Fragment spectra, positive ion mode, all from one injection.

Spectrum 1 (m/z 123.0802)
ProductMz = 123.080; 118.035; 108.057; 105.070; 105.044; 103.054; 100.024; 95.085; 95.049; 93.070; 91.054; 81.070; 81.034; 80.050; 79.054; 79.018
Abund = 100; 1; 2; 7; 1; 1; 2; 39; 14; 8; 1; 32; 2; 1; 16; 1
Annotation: Ion formula C8H11O+; adduct and structure open. (p = 1.00). Retention 146 s.
Peak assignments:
  m/z 123.080 C8H11O+ (precursor)
  m/z 105.070 C8H9+ loss of H2O
  m/z 95.085 C7H11+ loss of CO
  m/z 95.049 C6H7O+ loss of C2H4
  m/z 93.070 C7H9+ loss of CH2O
  m/z 81.070 C6H9+ loss of C2H2O
  m/z 81.034 C5H5O+ loss of C3H6
  m/z 79.054 C6H7+ loss of C2H4O

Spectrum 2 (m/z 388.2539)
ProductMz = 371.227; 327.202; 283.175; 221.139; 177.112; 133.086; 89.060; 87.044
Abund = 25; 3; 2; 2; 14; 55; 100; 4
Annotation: Best structure, with high confidence: Octaethylene glycol, OCCOCCOCCOCCOCCOCCOCCOCCO (C16H34O9, [M+NH4]+). (p = 0.92). Retention 146 s.
Ranked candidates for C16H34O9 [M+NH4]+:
  Octaethylene glycol, OCCOCCOCCOCCOCCOCCOCCOCCO (92%)
  none of these (8%)
Peak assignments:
  m/z 371.227 C16H35O9+ loss of NH3
  m/z 177.112 C8H17O4+ from *CCOCCOCCOCCO
  m/z 133.086 C6H13O3+ from *CCOCCOCCO
  m/z 89.060 C4H9O2+ from *CCOCCO

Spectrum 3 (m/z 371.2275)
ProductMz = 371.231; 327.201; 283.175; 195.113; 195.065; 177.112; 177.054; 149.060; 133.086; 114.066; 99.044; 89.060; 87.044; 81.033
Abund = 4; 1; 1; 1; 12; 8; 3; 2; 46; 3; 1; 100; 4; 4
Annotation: Best structure, with high confidence: Octaethylene glycol, OCCOCCOCCOCCOCCOCCOCCOCCO (C16H34O9, [M+H]+). (p = 0.91). Retention 146 s.
Ranked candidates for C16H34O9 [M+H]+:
  Octaethylene glycol, OCCOCCOCCOCCOCCOCCOCCOCCO (91%)
  none of these (9%)
Peak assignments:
  m/z 371.231 C16H35O9+ (precursor)
  m/z 195.065 C10H11O4+
  m/z 177.112 C8H17O4+ from *CCOCCOCCOCCO
  m/z 133.086 C6H13O3+ from *CCOCCOCCO
  m/z 89.060 C4H9O2+ from *CCOCCO
  m/z 87.044 C4H7O2+

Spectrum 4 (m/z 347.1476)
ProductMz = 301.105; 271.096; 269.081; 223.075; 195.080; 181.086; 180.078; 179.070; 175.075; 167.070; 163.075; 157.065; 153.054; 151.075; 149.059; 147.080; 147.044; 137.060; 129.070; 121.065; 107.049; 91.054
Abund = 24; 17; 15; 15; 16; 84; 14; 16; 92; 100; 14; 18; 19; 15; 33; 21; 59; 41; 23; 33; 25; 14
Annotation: Ion formula C19H23O6+; adduct and structure open. (p = 1.00). Retention 149 s.
Peak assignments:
  m/z 301.105 C17H17O5+ loss of C2H6O
  m/z 271.096 C16H15O4+ loss of C3H8O2
  m/z 269.081 C16H13O4+ loss of C3H10O2
  m/z 195.080 C14H11O+
  m/z 181.086 C10H13O3+
  m/z 180.078 C10H12O3+•
  m/z 179.070 C10H11O3+
  m/z 175.075 C11H11O2+
  m/z 167.070 C9H11O3+
  m/z 163.075 C10H11O2+
  m/z 157.065 C11H9O+
  m/z 153.054 C8H9O3+
  m/z 151.075 C9H11O2+
  m/z 149.059 C9H9O2+
  m/z 147.080 C10H11O+
  m/z 147.044 C9H7O2+
  m/z 137.060 C8H9O2+
  m/z 129.070 C10H9+
  m/z 121.065 C8H9O+
  m/z 107.049 C7H7O+
  m/z 91.054 C7H7+

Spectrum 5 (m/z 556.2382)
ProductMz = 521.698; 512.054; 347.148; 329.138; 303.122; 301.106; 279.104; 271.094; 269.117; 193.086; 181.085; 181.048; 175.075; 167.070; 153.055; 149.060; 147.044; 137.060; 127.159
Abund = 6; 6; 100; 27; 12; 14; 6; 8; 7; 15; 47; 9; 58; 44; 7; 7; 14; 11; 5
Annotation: Likely formula C26H34O12 ([M+NH4]+, ion C26H38NO12+). Class: 2-arylbenzofuran flavonoids. (p = 0.96). Retention 150 s.
Peak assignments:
  m/z 347.148 C19H23O6+
  m/z 329.138 C19H21O5+
  m/z 303.122 C17H19O5+
  m/z 301.106 C17H17O5+
  m/z 269.117 C17H17O3+
  m/z 193.086 C11H13O3+
  m/z 181.085 C10H13O3+
  m/z 181.048 C9H9O4+
  m/z 175.075 C11H11O2+
  m/z 167.070 C9H11O3+
  m/z 153.055 C8H9O3+
  m/z 149.060 C9H9O2+
  m/z 147.044 C9H7O2+
  m/z 137.060 C8H9O2+

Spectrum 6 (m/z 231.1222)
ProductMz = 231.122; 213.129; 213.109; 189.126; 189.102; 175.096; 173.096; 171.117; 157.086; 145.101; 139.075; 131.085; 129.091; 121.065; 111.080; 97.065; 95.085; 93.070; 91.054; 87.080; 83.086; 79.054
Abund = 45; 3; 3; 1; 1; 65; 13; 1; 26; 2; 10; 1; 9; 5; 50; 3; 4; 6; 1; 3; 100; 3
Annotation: Ion formula C11H19O5+; adduct and structure open. (p = 0.99). Retention 150 s.
Ranked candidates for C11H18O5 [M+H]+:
  8-(oxiran-2-ylmethoxy)-8-oxooctanoic acid, O=C(O)CCCCCCC(=O)OCC1CO1 (24%)
  O=C1CCCCCCC(=O)OC(CO)CO1 (in silico) (3%)
  none of these (73%)
Peak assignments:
  m/z 231.122 C11H19O5+ (precursor)
  m/z 175.096 C8H15O4+ loss of C3H4O
  m/z 157.086 C8H13O3+ loss of C3H6O2
  m/z 139.075 C8H11O2+ loss of C3H8O3
  m/z 129.091 C7H13O2+
  m/z 121.065 C8H9O+
  m/z 111.080 C7H11O+
  m/z 95.085 C7H11+
  m/z 93.070 C7H9+
  m/z 83.086 C6H11+

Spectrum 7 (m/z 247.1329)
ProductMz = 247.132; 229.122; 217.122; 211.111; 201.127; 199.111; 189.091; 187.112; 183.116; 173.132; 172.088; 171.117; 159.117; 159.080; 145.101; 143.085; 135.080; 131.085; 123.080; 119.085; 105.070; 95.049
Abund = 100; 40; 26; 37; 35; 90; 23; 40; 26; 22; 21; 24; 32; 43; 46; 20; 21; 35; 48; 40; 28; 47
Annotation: Ion formula C15H19O3+; adduct and structure open. (p = 1.00). Retention 150 s.
Peak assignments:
  m/z 247.132 C15H19O3+ (precursor)
  m/z 229.122 C15H17O2+ loss of H2O
  m/z 217.122 C14H17O2+ loss of CH2O
  m/z 211.111 C15H15O+ loss of 2 H2O
  m/z 201.127 C14H17O+ loss of CH2O2
  m/z 199.111 C14H15O+ loss of CH4O2
  m/z 189.091 C12H13O2+ loss of C3H6O
  m/z 187.112 C13H15O+ loss of C2H4O2
  m/z 183.116 C14H15+ loss of CH2O2 + H2O
  m/z 173.132 C13H17+ loss of C2H2O3
  m/z 172.088 C12H12O+•
  m/z 171.117 C13H15+ loss of C2H4O3
  m/z 159.117 C12H15+ loss of C3H4O3
  m/z 159.080 C11H11O+ loss of C4H8O2
  m/z 145.101 C11H13+
  m/z 143.085 C11H11+
  m/z 131.085 C10H11+
  m/z 123.080 C8H11O+
  m/z 119.085 C9H11+
  m/z 105.070 C8H9+
  m/z 95.049 C6H7O+

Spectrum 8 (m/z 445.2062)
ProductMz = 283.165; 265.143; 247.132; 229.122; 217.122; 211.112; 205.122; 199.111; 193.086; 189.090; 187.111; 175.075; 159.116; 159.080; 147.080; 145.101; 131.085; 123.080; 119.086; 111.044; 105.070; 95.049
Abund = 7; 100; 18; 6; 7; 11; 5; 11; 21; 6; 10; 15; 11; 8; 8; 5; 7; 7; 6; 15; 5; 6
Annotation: Level 2: C21H32O10 | [M+H]+ | CC(C=CC1(O)C2(C)COC1(C)CC(OC1OC(CO)C(O)C(O)C1O)C2)=CC(=O)O No standard was run, so an isomer is possible. Retention 151 s.
Peak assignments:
  m/z 265.143 C15H21O4+
  m/z 247.132 C15H19O3+
  m/z 229.122 C15H17O2+
  m/z 217.122 C14H17O2+
  m/z 211.112 C15H15O+
  m/z 205.122 C13H17O2+
  m/z 199.111 C14H15O+
  m/z 193.086 C11H13O3+
  m/z 189.090 C12H13O2+
  m/z 187.111 C13H15O+
  m/z 175.075 C11H11O2+
  m/z 159.116 C12H15+
  m/z 159.080 C11H11O+
  m/z 147.080 C10H11O+
  m/z 145.101 C11H13+
  m/z 131.085 C10H11+
  m/z 123.080 C8H11O+
  m/z 119.086 C9H11+
  m/z 111.044 C6H7O2+
  m/z 105.070 C8H9+
  m/z 95.049 C6H7O+

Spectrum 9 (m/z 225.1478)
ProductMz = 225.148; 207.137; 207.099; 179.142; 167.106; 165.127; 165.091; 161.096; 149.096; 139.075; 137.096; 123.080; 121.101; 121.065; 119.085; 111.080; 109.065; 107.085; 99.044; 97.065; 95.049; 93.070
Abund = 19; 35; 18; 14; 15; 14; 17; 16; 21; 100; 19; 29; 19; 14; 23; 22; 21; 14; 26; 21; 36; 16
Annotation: Ion formula C13H21O3+; adduct and structure open. (p = 1.00). Retention 151 s.
Peak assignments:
  m/z 225.148 C13H21O3+ (precursor)
  m/z 207.137 C13H19O2+ loss of H2O
  m/z 179.142 C12H19O+ loss of CH2O2
  m/z 167.106 C10H15O2+ loss of C3H6O
  m/z 165.127 C11H17O+ loss of C2H4O2
  m/z 165.091 C10H13O2+ loss of C3H8O
  m/z 161.096 C11H13O+ loss of C2H8O2
  m/z 149.096 C10H13O+ loss of C3H8O2
  m/z 139.075 C8H11O2+ loss of C5H10O
  m/z 137.096 C9H13O+ loss of C4H8O2
  m/z 123.080 C8H11O+
  m/z 121.101 C9H13+
  m/z 121.065 C8H9O+
  m/z 119.085 C9H11+
  m/z 111.080 C7H11O+
  m/z 109.065 C7H9O+
  m/z 107.085 C8H11+
  m/z 99.044 C5H7O2+
  m/z 97.065 C6H9O+
  m/z 95.049 C6H7O+
  m/z 93.070 C7H9+

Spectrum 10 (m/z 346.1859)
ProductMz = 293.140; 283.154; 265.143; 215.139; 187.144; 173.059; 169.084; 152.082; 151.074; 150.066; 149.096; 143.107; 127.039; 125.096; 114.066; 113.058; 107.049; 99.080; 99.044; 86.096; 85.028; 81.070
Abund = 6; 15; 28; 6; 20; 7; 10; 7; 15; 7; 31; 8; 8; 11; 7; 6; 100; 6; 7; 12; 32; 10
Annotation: Likely formula C16H24O7 ([M+NH4]+, ion C16H28NO7+). (p = 0.97). Retention 152 s.
Ranked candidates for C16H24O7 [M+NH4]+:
  Rhododendrin, CC(CCc1ccc(O)cc1)OC1OC(CO)C(O)C(O)C1O (32%)
  CC(O)CCc1ccc(OC2OC(CO)C(O)C(O)C2O)cc1 (18%)
  CC(CCc1ccc(O)cc1)OC1C(O)C(O)OC(CO)C1O (4%)
  none of these (46%)
Peak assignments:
  m/z 283.154 C15H23O5+ loss of CH5NO2
  m/z 265.143 C15H21O4+ loss of CH7NO3
  m/z 173.059 C11H9O2+
  m/z 149.096 C10H13O+
  m/z 143.107 C8H15O2+
  m/z 127.039 C6H7O3+
  m/z 107.049 C7H7O+
  m/z 99.080 C6H11O+
  m/z 99.044 C5H7O2+
  m/z 85.028 C4H5O2+
  m/z 81.070 C6H9+

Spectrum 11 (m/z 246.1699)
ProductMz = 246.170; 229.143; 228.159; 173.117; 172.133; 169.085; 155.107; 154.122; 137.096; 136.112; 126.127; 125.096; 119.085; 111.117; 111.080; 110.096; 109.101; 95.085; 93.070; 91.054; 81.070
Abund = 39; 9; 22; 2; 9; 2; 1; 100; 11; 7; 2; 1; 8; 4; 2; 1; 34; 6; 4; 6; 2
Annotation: Ion formula C12H24NO4+; adduct and structure open. (p = 1.00). Retention 152 s.
Peak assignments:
  m/z 246.170 C12H24NO4+ (precursor)
  m/z 229.143 C12H21O4+ loss of NH3
  m/z 228.159 C12H22NO3+ loss of H2O
  m/z 172.133 C9H18NO2+ loss of C3H6O2
  m/z 154.122 C9H16NO+ loss of C3H8O3
  m/z 137.096 C9H13O+
  m/z 136.112 C9H14N+
  m/z 119.085 C9H11+
  m/z 109.101 C8H13+
  m/z 95.085 C7H11+
  m/z 91.054 C7H7+

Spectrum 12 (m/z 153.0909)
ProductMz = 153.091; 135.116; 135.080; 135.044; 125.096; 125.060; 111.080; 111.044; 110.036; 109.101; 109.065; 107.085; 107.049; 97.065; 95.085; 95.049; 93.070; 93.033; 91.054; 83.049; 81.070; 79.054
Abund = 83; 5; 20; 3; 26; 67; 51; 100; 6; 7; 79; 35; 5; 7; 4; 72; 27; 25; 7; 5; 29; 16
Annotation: Ion formula C9H13O2+; adduct and structure open. (p = 1.00). Retention 153 s.
Peak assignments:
  m/z 153.091 C9H13O2+ (precursor)
  m/z 125.060 C7H9O2+ loss of C2H4
  m/z 111.080 C7H11O+ loss of C2H2O
  m/z 111.044 C6H7O2+ loss of C3H6
  m/z 109.101 C8H13+ loss of CO2
  m/z 109.065 C7H9O+ loss of C2H4O
  m/z 107.085 C8H11+ loss of CH2O2
  m/z 107.049 C7H7O+ loss of C2H6O
  m/z 97.065 C6H9O+ loss of C3H4O
  m/z 95.049 C6H7O+ loss of C3H6O
  m/z 93.070 C7H9+ loss of C2H4O2
  m/z 93.033 C6H5O+ loss of C3H8O
  m/z 91.054 C7H7+ loss of C2H6O2
  m/z 83.049 C5H7O+ loss of C4H6O
  m/z 81.070 C6H9+ loss of C3H4O2
  m/z 79.054 C6H7+ loss of C3H6O2

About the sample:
Study organism: Homo sapiens
Acquired on: Q Exactive
Setting: house
Material: surface swab
Extract: ethanol
Title: Homechem LCMS data
Keywords: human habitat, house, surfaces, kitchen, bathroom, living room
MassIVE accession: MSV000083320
